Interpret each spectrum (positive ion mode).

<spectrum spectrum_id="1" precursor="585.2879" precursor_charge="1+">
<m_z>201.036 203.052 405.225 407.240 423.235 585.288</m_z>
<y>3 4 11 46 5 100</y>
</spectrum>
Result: C27H46NaO12+; most likely C27H46O12 as [M+Na]+. No structure assigned. Likely class: Prenol lipids. Confidence 0.99. Retention time: 229 s.
Assigned peaks: 201.036 = C6H10NaO6+ | 203.052 = C6H12NaO6+ | 405.225 = C21H34NaO6+ | 407.240 = C21H36NaO6+ | 423.235 = C21H36NaO7+ | 585.288 = precursor

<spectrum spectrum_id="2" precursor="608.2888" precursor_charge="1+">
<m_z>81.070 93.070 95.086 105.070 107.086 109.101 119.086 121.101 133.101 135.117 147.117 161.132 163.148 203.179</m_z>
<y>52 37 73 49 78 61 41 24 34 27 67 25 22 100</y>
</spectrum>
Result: C27H46NO14+; most likely C27H42O14 as [M+NH4]+. No structure assigned. Confidence 0.98. Retention time: 229 s.
Assigned peaks: 81.070 = C6H9+ | 93.070 = C7H9+ | 95.086 = C7H11+ | 105.070 = C8H9+ | 107.086 = C8H11+ | 109.101 = C8H13+ | 119.086 = C9H11+ | 121.101 = C9H13+ | 133.101 = C10H13+ | 135.117 = C10H15+ | 147.117 = C11H15+ | 161.132 = C12H17+ | 163.148 = C12H19+ | 203.179 = C15H23+

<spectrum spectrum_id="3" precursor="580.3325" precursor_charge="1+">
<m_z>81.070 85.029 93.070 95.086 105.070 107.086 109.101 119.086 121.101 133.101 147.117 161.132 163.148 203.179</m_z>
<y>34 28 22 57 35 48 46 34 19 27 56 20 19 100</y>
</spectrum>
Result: C27H50NO12+; most likely C27H46O12 as [M+NH4]+. No structure assigned. Likely class: Prenol lipids. Confidence 0.99. Retention time: 230 s.
Assigned peaks: 81.070 = C6H9+ | 85.029 = C4H5O2+ | 93.070 = C7H9+ | 95.086 = C7H11+ | 105.070 = C8H9+ | 107.086 = C8H11+ | 109.101 = C8H13+ | 119.086 = C9H11+ | 121.101 = C9H13+ | 133.101 = C10H13+ | 147.117 = C11H15+ | 161.132 = C12H17+ | 163.148 = C12H19+ | 203.179 = C15H23+

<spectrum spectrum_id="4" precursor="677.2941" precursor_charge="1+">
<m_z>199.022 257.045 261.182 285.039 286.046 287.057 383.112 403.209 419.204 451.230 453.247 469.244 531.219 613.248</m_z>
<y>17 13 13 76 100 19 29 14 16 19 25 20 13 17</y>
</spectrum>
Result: No confident match or formula. Retention time: 230 s.

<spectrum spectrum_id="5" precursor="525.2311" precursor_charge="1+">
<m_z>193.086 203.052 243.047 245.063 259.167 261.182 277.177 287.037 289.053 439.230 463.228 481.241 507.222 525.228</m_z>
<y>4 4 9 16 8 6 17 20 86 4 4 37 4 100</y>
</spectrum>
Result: C24H38NaO11+; most likely C24H38O11 as [M+Na]+. No structure assigned. Confidence 0.92. Retention time: 232 s.
Assigned peaks: 193.086 = C11H13O3+ | 203.052 = C6H12NaO6+ | 243.047 = C8H12NaO7+ | 245.063 = C8H14NaO7+ | 259.167 = C15H24NaO2+ | 261.182 = C15H26NaO2+ | 277.177 = C15H26NaO3+ | 287.037 = C9H12NaO9+ | 289.053 = C9H14NaO9+ | 439.230 = C21H36NaO8+ | 481.241 = C23H38NaO9+ | 525.228 = precursor

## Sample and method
Sample origin: Stachytarpheta cayennensis
MS platform: Q Exactive
Latitude and longitude as deposited: 21.63 N, 158.04 W
Method: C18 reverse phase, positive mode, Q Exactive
Extract: methanol-water (4:1)
Material: plant
Data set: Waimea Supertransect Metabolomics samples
